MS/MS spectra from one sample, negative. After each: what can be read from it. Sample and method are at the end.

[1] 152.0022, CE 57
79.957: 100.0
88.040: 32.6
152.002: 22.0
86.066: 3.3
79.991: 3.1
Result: Ion C3H6NO4S-, likely [M-H]- of C3H7NO4S; structure open. (p = 0.91). Eluted at 3.3 min.
Candidates for C3H7NO4S [M-H]-, with the chance of each: 2-(methylamino)-2-oxoethanesulfonic acid, CNC(=O)CS(=O)(=O)O (0.33); 1-amino-1-oxopropane-2-sulfonic acid, CC(C(N)=O)S(=O)(=O)O (0.05); something else (0.62)
Annotated peaks: 152.002: C3H6NO4S- precursor; 88.040: C3H6NO2-

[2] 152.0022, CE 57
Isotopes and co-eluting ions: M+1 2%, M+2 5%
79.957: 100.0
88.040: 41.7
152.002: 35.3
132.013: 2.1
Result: Ion C3H6NO4S-, likely [M-H]- of C3H7NO4S; structure open. (p = 0.99). Eluted at 3.2 min.
Candidates for C3H7NO4S [M-H]-, with the chance of each: 2-amino-1-oxopropane-1-sulfonic acid, CC(N)C(=O)S(=O)(=O)O (0.32); dimethylamino(oxo)methanesulfonic acid, CN(C)C(=O)S(=O)(=O)O (0.13); 2-(methylamino)-2-oxoethanesulfonic acid, CNC(=O)CS(=O)(=O)O (0.07); something else (0.48)
Annotated peaks: 152.002: C3H6NO4S- precursor; 88.040: C3H6NO2-

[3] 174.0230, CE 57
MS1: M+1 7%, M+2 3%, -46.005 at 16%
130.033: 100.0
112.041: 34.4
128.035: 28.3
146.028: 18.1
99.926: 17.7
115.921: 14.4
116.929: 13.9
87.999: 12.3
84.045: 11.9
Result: Ion formula C6H8NO3S-; adduct and structure open. (p = 0.92). Eluted at 3.4 min.
Annotated peaks: 146.028: C5H8NO2S-; 130.033: C5H8NOS-; 128.035: C5H6NO3-; 112.041: C5H6NO2-; 84.045: C4H6NO-

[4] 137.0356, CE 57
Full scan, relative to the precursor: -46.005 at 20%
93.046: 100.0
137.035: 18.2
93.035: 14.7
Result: Ion formula C6H5N2O2-; adduct and structure open. (p = 1.00). Eluted at 3.4 min.
Annotated peaks: 137.035: C6H5N2O2- precursor; 93.046: C5H5N2-

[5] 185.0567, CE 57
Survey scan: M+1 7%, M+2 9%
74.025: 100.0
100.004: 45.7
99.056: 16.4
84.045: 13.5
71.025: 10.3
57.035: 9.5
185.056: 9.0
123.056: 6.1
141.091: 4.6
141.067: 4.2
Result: Ion formula C7H9N2O4-; adduct and structure open. Class: Carboxylic acids and derivatives. Possibly formed in the source. (p = 1.00). Eluted at 3.4 min.
Annotated peaks: 185.056: C7H9N2O4- precursor; 141.067: C6H9N2O2-; 123.056: C6H7N2O-; 100.004: C3H2NO3-; 99.056: C4H7N2O-; 84.045: C4H6NO-; 74.025: C2H4NO2-; 71.025: C2H3N2O-; 57.035: C3H5O-

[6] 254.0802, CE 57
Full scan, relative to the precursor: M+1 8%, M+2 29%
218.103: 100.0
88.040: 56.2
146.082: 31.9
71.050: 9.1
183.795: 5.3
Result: C9H17NO5, seen as [M+Cl]-; assigned to pantothenic acid, CC(C)(CO)C(O)C(=O)NCCC(=O)O. Class: Organooxygen compounds. (p = 0.97). Eluted at 3.4 min.
Candidates for C9H17NO5 [M+Cl]-, with the chance of each: pantothenic acid, CC(C)(CO)C(O)C(=O)NCCC(=O)O (0.97); something else (0.03)
Annotated peaks: 218.103: C9H16NO5-; 146.082: C6H12NO3- (piece *NC(=O)C(O)C(C)(C)CO); 88.040: C3H6NO2-; 71.050: C4H7O- (piece *C(C)(C)CO)

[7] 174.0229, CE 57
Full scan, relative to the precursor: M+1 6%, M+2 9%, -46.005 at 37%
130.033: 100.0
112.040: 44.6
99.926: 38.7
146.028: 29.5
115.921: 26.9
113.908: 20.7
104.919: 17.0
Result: Ion formula C6H8NO3S-; adduct and structure open. Class: Carboxylic acids and derivatives. (p = 0.98). Eluted at 3.3 min.
Annotated peaks: 146.028: C5H8NO2S-; 130.033: C5H8NOS-; 112.040: C5H6NO2-

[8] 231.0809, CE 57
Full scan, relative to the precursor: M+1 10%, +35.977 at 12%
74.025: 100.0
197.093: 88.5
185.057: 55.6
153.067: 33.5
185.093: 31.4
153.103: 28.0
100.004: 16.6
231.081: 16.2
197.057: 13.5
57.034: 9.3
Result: Ion C9H15N2O3S-, likely [M-H]- of C9H16N2O3S; structure open. Class: Carboxylic acids and derivatives. (p = 0.99). Eluted at 3.3 min.
Candidates for C9H16N2O3S [M-H]-, with the chance of each: CCCC1NC(C(=O)NCC(=O)O)CS1 (in silico) (0.08); CC(C)C1NC(C(=O)NCC(=O)O)CS1 (in silico) (0.08); something else (0.84)
Annotated peaks: 231.081: C9H15N2O3S- precursor; 197.093: C9H13N2O3-; 185.093: C8H13N2O3-; 153.103: C8H13N2O-; 153.067: C7H9N2O2-; 100.004: C3H2NO3-; 74.025: C2H4NO2-; 57.034: C3H5O-

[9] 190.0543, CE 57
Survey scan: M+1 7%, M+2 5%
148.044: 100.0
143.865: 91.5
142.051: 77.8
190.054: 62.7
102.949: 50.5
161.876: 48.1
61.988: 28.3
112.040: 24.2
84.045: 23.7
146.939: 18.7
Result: Ion formula C7H12NO3S-; adduct and structure open. Class: Carboxylic acids and derivatives. (p = 1.00). Eluted at 3.1 min.
Annotated peaks: 190.054: C7H12NO3S- precursor; 148.044: C5H10NO2S-; 142.051: C6H8NO3-; 112.040: C5H6NO2-; 84.045: C4H6NO-

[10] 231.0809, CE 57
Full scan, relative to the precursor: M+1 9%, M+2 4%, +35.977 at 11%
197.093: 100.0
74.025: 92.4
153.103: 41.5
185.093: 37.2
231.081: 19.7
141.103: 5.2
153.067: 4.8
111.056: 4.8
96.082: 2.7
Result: Ion C9H15N2O3S-, likely [M-H]- of C9H16N2O3S; structure open. Class: Carboxylic acids and derivatives. (p = 0.99). Eluted at 3.1 min.
Candidates for C9H16N2O3S [M-H]-, with the chance of each: CCCC1NC(C(=O)NCC(=O)O)CS1 (in silico) (0.09); CC(C)C1NC(C(=O)NCC(=O)O)CS1 (in silico) (0.05); something else (0.86)
Annotated peaks: 231.081: C9H15N2O3S- precursor; 197.093: C9H13N2O3-; 185.093: C8H13N2O3-; 153.103: C8H13N2O-; 153.067: C7H9N2O2-; 141.103: C7H13N2O-; 111.056: C5H7N2O-; 74.025: C2H4NO2-

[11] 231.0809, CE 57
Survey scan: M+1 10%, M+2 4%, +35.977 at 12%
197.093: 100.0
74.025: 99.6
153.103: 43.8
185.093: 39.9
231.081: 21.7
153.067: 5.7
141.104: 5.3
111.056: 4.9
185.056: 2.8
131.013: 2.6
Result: Ion formula C9H15N2O3S-; adduct and structure open. Class: Carboxylic acids and derivatives. (p = 1.00). Eluted at 3.2 min.
Annotated peaks: 231.081: C9H15N2O3S- precursor; 197.093: C9H13N2O3-; 185.093: C8H13N2O3-; 153.103: C8H13N2O-; 153.067: C7H9N2O2-; 141.104: C7H13N2O-; 111.056: C5H7N2O-; 74.025: C2H4NO2-

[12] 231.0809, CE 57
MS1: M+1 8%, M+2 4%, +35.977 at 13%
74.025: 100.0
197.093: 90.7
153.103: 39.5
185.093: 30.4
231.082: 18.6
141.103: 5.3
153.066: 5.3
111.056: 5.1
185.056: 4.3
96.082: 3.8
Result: Ion formula C9H15N2O3S-; adduct and structure open. Class: Carboxylic acids and derivatives. (p = 1.00). Eluted at 3.3 min.
Annotated peaks: 231.082: C9H15N2O3S- precursor; 197.093: C9H13N2O3-; 185.093: C8H13N2O3-; 153.103: C8H13N2O-; 153.066: C7H9N2O2-; 141.103: C7H13N2O-; 111.056: C5H7N2O-; 74.025: C2H4NO2-

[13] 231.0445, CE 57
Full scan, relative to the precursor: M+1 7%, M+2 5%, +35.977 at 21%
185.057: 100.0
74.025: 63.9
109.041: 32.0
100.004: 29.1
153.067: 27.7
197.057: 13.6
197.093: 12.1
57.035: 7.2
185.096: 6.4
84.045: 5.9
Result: Ion C8H11N2O4S-, likely [M-H]- of C8H12N2O4S; structure open. Class: Carboxylic acids and derivatives. (p = 0.99). Eluted at 3.4 min.
Candidates for C8H12N2O4S [M-H]-, with the chance of each: 2-[(3-acetyl-1,3-thiazolidine-4-carbonyl)amino]acetic acid, CC(=O)N1CSCC1C(=O)NCC(=O)O (0.47); something else (0.53)
Annotated peaks: 197.057: C8H9N2O4-; 185.057: C7H9N2O4-; 153.067: C7H9N2O2-; 109.041: C5H5N2O-; 100.004: C3H2NO3-; 84.045: C4H6NO-; 74.025: C2H4NO2-; 57.035: C3H5O-

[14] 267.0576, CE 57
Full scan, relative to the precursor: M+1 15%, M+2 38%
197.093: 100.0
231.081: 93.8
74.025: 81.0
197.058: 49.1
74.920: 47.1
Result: Ion C9H16ClN2O3S-, likely [M+Cl]- of C9H16N2O3S; structure open. Class: Carboxylic acids and derivatives. Another ion of the same compound would help confirm this. (p = 0.91). Eluted at 3.2 min.
Annotated peaks: 231.081: C9H15N2O3S-; 197.093: C9H13N2O3-; 74.025: C2H4NO2-

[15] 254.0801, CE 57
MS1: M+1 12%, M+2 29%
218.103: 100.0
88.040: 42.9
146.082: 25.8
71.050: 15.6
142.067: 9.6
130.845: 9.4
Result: C9H17NO5, seen as [M+Cl]-; assigned to pantothenic acid, CC(C)(CO)C(O)C(=O)NCCC(=O)O. Class: Organooxygen compounds. (p = 0.95). Eluted at 3.3 min.
Candidates for C9H17NO5 [M+Cl]-, with the chance of each: pantothenic acid, CC(C)(CO)C(O)C(=O)NCCC(=O)O (0.95); something else (0.05)
Annotated peaks: 218.103: C9H16NO5-; 146.082: C6H12NO3- (piece *NC(=O)C(O)C(C)(C)CO); 88.040: C3H6NO2-; 71.050: C4H7O- (piece *C(C)(C)CO)

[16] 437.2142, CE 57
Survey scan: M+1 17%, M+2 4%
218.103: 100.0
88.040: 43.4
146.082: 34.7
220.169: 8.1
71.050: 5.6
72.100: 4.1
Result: Ion formula C18H33N2O10-; adduct and structure open. Class: Organooxygen compounds. (p = 1.00). Eluted at 3.3 min.
Annotated peaks: 218.103: C9H16NO5-; 146.082: C6H12NO3-; 88.040: C3H6NO2-; 71.050: C4H7O-

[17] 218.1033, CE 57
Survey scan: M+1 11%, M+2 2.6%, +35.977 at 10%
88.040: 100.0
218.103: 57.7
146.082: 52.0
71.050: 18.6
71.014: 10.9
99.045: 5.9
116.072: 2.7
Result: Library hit: pantothenic acid; C9H17NO5; [M-H]-; CC(C)(CO)C(O)C(=O)NCCC(=O)O. (Organic oxygen compounds > Organooxygen compounds). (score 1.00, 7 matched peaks). Eluted at 3.5 min.
Annotated peaks: 218.103: C9H16NO5- precursor; 146.082: C6H12NO3- (piece *NC(=O)C(O)C(C)(C)CO); 116.072: C5H10NO2-; 99.045: C5H7O2-; 88.040: C3H6NO2-; 71.050: C4H7O- (piece *C(C)(C)CO); 71.014: C3H3O2-

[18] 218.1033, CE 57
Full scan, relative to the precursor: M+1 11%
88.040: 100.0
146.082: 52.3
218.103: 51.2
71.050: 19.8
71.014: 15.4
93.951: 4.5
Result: Ion formula C9H16NO5-; adduct and structure open. Class: Organooxygen compounds. (p = 1.00). Eluted at 3.2 min.
Annotated peaks: 218.103: C9H16NO5- precursor; 146.082: C6H12NO3-; 88.040: C3H6NO2-; 71.050: C4H7O-; 71.014: C3H3O2-

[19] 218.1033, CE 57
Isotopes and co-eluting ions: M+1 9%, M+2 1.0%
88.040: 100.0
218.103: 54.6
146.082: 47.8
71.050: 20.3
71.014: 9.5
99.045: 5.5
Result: Putatively pantothenic acid (C9H17NO5, [M-H]-): CC(C)(CO)C(O)C(=O)NCCC(=O)O. Class: Organic oxygen compounds > Organooxygen compounds. May be an in-source fragment of scan 15. Eluted at 3.3 min.
Annotated peaks: 218.103: C9H16NO5- precursor; 146.082: C6H12NO3- (piece *NC(=O)C(O)C(C)(C)CO); 99.045: C5H7O2-; 88.040: C3H6NO2-; 71.050: C4H7O- (piece *C(C)(C)CO); 71.014: C3H3O2-

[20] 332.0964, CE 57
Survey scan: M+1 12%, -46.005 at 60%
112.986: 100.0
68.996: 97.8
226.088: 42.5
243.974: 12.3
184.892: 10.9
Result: Ion formula C11H17F3NO7-; adduct and structure open. Class: Organooxygen compounds. Another ion of the same compound would help confirm this. (p = 0.98). Eluted at 3.3 min.
Annotated peaks: 112.986: C2F3O2-; 68.996: CF3-

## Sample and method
Organism: Homo sapiens
MS platform: Thermo Q Exactive HF hybrid Orbitrap
Study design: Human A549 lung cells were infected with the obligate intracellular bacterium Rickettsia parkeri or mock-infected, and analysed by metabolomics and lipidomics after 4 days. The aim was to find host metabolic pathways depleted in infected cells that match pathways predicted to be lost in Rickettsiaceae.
Treatment: mock infection (DMEM only)
Material: A549 cells
Time: 4 days
Strain: A549
Sample metadata: genotype: Human
Title: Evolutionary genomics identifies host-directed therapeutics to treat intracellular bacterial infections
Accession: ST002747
